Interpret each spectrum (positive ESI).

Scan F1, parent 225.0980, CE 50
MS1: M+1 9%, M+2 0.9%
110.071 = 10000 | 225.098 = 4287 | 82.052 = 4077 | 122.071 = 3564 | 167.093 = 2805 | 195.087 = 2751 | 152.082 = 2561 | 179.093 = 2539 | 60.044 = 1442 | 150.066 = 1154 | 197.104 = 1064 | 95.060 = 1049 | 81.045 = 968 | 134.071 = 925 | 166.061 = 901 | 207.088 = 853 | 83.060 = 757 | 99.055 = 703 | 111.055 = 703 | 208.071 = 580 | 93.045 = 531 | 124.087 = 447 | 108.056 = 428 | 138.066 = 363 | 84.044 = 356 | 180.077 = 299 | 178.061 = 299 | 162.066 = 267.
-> Assigned ions: 122.071 C6H8N3+, 110.071 C5H8N3+. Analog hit: Ser-His | NC(CO)C(=O)NC(Cc1cnc[nH]1)C(=O)O | [M+H]+ | delta -18.0106 | -H2O. That gives C9H13N4O3+. Treat the relationship as a lead only. Retention time: 7.8 min.

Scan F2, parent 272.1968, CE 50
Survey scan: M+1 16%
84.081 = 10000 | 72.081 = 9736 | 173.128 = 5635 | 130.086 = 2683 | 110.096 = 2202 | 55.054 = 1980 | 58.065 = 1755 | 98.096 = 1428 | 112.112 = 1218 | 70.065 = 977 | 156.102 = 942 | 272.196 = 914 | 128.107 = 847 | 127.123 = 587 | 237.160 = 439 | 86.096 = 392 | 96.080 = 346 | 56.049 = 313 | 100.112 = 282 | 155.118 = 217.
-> Fragment formulas: 173.128 C8H17N2O2+, 84.081 C5H10N+, 72.081 C4H10N+. Likely formula C13H25N3O3 ([M+H]+, ion C13H26N3O3+). Retention time: 7.8 min.

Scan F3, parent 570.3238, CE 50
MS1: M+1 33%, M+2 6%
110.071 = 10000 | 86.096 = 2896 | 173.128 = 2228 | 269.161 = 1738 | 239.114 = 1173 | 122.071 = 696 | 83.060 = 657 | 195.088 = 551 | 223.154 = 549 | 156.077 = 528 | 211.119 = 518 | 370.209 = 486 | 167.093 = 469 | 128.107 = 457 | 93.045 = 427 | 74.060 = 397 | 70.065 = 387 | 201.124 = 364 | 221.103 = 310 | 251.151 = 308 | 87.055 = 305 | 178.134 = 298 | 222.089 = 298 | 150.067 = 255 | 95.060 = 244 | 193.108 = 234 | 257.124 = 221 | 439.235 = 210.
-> Main product ions: 110.071 C5H8N3+, 86.096 C5H12N+. Likely formula C25H43N7O8 ([M+H]+, ion C25H44N7O8+). Likely class: Carboxylic acids and derivatives. Retention time: 7.8 min.

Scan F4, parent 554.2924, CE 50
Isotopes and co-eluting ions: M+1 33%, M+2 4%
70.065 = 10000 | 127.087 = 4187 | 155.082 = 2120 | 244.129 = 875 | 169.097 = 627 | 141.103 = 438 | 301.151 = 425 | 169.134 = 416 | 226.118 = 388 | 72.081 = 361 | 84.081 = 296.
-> Fragment formulas: 127.087 C6H11N2O+, 70.065 C4H8N+. Likely formula C24H39N7O8 ([M+H]+, ion C24H40N7O8+). Retention time: 7.8 min.
Possible structures for C24H39N7O8 [M+H]+ (probability): CC(NC(=O)C1CCCN1C(=O)CNC(=O)C(NC(=O)C1CCCN1C(=O)CN)C(C)C)C(=O)NCC(=O)O (in silico) (0.13); other (0.87)

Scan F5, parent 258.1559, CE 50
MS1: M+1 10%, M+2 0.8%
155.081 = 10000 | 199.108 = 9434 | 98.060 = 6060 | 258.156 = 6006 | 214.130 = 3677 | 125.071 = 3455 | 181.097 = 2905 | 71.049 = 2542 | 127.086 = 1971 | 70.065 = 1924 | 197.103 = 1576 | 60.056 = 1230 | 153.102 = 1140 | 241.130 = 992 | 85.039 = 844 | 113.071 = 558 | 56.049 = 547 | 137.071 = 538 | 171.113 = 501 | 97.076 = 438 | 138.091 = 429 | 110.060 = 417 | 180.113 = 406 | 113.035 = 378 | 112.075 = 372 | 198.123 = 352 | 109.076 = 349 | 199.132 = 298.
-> Main product ions: 199.108 C9H15N2O3+, 155.081 C7H11N2O2+, 98.060 C5H8NO+. Likely formula C10H19N5O3 ([M+H]+, ion C10H20N5O3+). Retention time: 7.8 min.
Possible structures for C10H19N5O3 [M+H]+ (probability): CC(O)C1NC(=O)C(CCCNC(=N)N)NC1=O (in silico) (0.22); other (0.78)

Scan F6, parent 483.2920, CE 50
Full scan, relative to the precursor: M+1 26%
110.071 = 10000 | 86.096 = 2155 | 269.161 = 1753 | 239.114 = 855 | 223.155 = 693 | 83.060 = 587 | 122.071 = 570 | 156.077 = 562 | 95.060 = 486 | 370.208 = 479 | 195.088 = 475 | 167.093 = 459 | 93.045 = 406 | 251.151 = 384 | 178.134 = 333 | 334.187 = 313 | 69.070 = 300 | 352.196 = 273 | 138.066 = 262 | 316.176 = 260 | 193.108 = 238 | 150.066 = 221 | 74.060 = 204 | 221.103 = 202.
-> Main product ions: 110.071 C5H8N3+, 86.096 C5H12N+. Likely formula C22H38N6O6 ([M+H]+, ion C22H39N6O6+). Likely class: Polypeptides. Retention time: 7.9 min.

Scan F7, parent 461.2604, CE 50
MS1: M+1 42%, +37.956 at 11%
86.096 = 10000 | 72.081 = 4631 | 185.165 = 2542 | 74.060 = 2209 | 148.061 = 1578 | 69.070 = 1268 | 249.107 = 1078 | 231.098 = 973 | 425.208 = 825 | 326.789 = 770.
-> Main product ions: 185.165 C10H21N2O+, 86.096 C5H12N+, 74.060 C3H8NO+, 72.081 C4H10N+. Likely formula C20H36N4O8 ([M+H]+, ion C20H37N4O8+). Retention time: 7.9 min.

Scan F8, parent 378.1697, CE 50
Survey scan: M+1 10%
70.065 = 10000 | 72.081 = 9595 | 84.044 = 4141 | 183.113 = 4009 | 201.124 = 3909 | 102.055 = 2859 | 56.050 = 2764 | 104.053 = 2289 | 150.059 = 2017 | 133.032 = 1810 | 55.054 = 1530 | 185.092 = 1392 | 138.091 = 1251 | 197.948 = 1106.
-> Assigned ions: 183.113 C9H15N2O2+, 84.044 C4H6NO+, 72.081 C4H10N+, 70.065 C4H8N+. Likely formula C15H27N3O6S ([M+H]+, ion C15H28N3O6S+). Retention time: 8.0 min.
Possible structures for C15H27N3O6S [M+H]+ (probability): Glu-Val-Met, CSCCC(NC(=O)C(NC(=O)C(N)CCC(=O)O)C(C)C)C(=O)O (0.54); other (0.46)

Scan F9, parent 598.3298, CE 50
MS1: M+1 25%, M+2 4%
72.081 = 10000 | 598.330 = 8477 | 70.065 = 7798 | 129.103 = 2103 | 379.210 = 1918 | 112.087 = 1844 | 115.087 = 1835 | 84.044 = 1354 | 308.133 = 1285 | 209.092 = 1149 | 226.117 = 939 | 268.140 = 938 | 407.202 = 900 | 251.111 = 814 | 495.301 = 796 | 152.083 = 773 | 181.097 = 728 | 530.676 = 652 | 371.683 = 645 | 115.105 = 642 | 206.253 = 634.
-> Fragment formulas: 129.103 C6H13N2O+, 115.087 C5H11N2O+, 112.087 C5H10N3+, 84.044 C4H6NO+, 72.081 C4H10N+, 70.065 C4H8N+. Likely formula C25H43N9O8 ([M+H]+, ion C25H44N9O8+). Likely class: Polypeptides. Retention time: 8.0 min.
Possible structures for C25H43N9O8 [M+H]+ (probability): CC(C)C(NC(=O)CNC(=O)C(CCCNC(=N)N)NC(=O)C1CCC(=O)N1)C(=O)NC(C(=O)NCC(=O)O)C(C)C (in silico) (0.22); other (0.78)

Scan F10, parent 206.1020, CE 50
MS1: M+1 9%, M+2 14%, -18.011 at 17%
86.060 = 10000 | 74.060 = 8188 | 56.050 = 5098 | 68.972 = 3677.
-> Fragment formulas: 86.060 C4H8NO+, 74.060 C3H8NO+, 56.050 C3H6N+. Ion formula C8H16NO5+; adduct and structure open. Retention time: 8.0 min.

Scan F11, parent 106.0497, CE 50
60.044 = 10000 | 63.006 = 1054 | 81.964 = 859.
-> Ion formula C3H8NO3+; adduct and structure open. Likely class: Carboxylic acids and derivatives. May be an in-source fragment. Retention time: 8.0 min.

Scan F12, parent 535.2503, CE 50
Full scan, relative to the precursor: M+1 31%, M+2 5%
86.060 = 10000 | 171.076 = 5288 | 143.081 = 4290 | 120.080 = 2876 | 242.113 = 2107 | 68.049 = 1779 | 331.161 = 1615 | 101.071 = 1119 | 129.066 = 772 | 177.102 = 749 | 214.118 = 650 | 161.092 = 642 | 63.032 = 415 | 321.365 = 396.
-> Likely formula C24H34N6O8 ([M+H]+, ion C24H35N6O8+). Likely class: Carboxylic acids and derivatives. Retention time: 8.1 min.
Possible structures for C24H34N6O8 [M+H]+ (probability): CC(NC(=O)C(C)NC(=O)CNC(=O)C1CC(O)CN1C(=O)C(Cc1ccccc1)NC(=O)CN)C(=O)O (in silico) (0.19); other (0.81)

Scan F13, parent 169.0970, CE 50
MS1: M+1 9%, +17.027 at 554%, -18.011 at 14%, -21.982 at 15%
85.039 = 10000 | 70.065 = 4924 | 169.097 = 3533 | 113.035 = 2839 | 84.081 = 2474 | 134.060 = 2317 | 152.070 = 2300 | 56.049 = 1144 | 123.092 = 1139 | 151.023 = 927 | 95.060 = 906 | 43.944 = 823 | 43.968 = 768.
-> Peaks explained: 113.035 C4H5N2O2+, 85.039 C3H5N2O+, 84.081 C5H10N+, 70.065 C4H8N+. Ion formula C8H13N2O2+; adduct and structure open. May be an in-source fragment. Retention time: 8.1 min.

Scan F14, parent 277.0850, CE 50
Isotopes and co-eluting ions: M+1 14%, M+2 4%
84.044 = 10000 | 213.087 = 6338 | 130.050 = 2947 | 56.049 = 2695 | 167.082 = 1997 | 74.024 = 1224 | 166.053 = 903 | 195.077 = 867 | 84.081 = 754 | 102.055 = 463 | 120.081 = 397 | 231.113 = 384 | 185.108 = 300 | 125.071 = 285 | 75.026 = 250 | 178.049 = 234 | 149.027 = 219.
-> Assigned ions: 213.087 C9H13N2O4+, 130.050 C5H8NO3+, 84.044 C4H6NO+. Ion formula C10H17N2O5S+; adduct and structure open. Likely class: Carboxylic acids and derivatives. Retention time: 8.1 min.

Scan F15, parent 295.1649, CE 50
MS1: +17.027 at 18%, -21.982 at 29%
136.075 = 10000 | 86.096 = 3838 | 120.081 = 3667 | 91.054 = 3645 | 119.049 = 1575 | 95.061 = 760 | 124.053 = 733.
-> Fragment formulas: 136.075 C8H10NO+, 120.081 C8H10N+, 91.054 C7H7+, 86.096 C5H12N+. H-Tyr-Leu-OH, CC(C)CC(NC(=O)C(N)Cc1ccc(O)cc1)C(=O)O or a close isomer (C15H22N2O4, [M+H]+). Likely class: Carboxylic acids and derivatives. Retention time: 8.1 min.
Possible structures for C15H22N2O4 [M+H]+ (probability): H-Tyr-Leu-OH, CC(C)CC(NC(=O)C(N)Cc1ccc(O)cc1)C(=O)O (0.38); H-Tyr-Ile-OH, CCC(C)C(NC(=O)C(N)Cc1ccc(O)cc1)C(=O)O (0.09); other (0.53)

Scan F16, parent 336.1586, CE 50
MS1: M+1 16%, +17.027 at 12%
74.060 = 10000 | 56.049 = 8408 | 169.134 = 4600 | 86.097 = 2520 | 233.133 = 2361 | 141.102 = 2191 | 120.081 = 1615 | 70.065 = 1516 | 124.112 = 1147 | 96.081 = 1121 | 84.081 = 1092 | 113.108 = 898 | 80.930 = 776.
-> Fragment formulas: 74.060 C3H8NO+, 56.049 C3H6N+. Likely formula C13H25N3O5S ([M+H]+, ion C13H26N3O5S+). Retention time: 8.2 min.

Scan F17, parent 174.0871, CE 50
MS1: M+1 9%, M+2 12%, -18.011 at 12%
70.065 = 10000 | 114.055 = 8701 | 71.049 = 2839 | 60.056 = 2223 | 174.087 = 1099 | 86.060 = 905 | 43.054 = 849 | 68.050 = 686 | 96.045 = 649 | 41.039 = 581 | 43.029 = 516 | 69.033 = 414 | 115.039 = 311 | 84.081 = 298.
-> Fragments: 114.055 C5H8NO2+, 70.065 C4H8N+. Likely formula C6H11N3O3 ([M+H]+, ion C6H12N3O3+). Likely class: Carboxylic acids and derivatives. Retention time: 8.2 min.
Possible structures for C6H11N3O3 [M+H]+ (probability): 2-oxoarginine, N=C(N)NCCCC(=O)C(=O)O (0.48); 5-(hydrazinylmethylideneamino)-2-oxopentanoic acid, NN=CNCCCC(=O)C(=O)O (0.04); other (0.48)

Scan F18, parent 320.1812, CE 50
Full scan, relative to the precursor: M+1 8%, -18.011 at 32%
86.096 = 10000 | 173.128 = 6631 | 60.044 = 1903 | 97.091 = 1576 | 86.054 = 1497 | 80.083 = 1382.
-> Assigned ions: 173.128 C8H17N2O2+, 86.096 C5H12N+, 60.044 C2H6NO+. Likely formula C13H25N3O6 ([M+H]+, ion C13H26N3O6+). Retention time: 8.2 min.
Possible structures for C13H25N3O6 [M+H]+ (probability): Ser-Leu-Thr, CC(C)CC(NC(=O)C(N)CO)C(=O)NC(C(=O)O)C(C)O (0.12); Ser-Ile-Thr, CCC(C)C(NC(=O)C(N)CO)C(=O)NC(C(=O)O)C(C)O (0.06); other (0.82)

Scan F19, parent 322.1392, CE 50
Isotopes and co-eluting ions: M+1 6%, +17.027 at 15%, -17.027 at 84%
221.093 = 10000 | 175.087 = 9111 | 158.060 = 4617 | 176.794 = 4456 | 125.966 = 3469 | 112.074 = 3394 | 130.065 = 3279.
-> Fragments: 221.093 C11H13N2O3+, 175.087 C10H11N2O+, 158.060 C10H8NO+, 130.065 C9H8N+. Likely formula C15H19N3O5 ([M+H]+, ion C15H20N3O5+). Retention time: 8.2 min.
Possible structures for C15H19N3O5 [M+H]+ (probability): CC(O)C(NC(=O)C(N)CC1C(=O)Nc2ccccc21)C(=O)O (in silico) (0.06); CC(O)C(NC(=O)C(N)Cc1c[nH]c2ccc(O)cc12)C(=O)O (in silico) (0.03); CC(O)C(N)C(=O)NC(Cc1c[nH]c2ccc(O)cc12)C(=O)O (in silico) (0.03); other (0.88)

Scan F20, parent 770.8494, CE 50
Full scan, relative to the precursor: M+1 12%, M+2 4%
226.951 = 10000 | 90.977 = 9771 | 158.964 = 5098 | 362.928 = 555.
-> Unknown. Retention time: 8.3 min.

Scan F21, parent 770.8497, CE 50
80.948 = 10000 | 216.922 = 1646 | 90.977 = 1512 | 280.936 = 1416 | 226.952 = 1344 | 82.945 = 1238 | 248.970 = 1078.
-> No annotation. Retention time: 8.4 min.

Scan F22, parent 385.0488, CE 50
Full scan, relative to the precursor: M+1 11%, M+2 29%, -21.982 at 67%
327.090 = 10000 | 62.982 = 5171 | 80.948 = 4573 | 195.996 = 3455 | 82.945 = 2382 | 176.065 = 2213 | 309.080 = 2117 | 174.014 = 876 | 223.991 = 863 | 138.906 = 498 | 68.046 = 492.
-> Not annotated. Retention time: 8.4 min.

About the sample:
Sample origin: Escherichia coli
Mass spectrometer: Thermo Orbitrap Exploris 240
Dose: 4x MIC
Material: culture supernatant
Time: 2 h
Strain: clinical isolate
Data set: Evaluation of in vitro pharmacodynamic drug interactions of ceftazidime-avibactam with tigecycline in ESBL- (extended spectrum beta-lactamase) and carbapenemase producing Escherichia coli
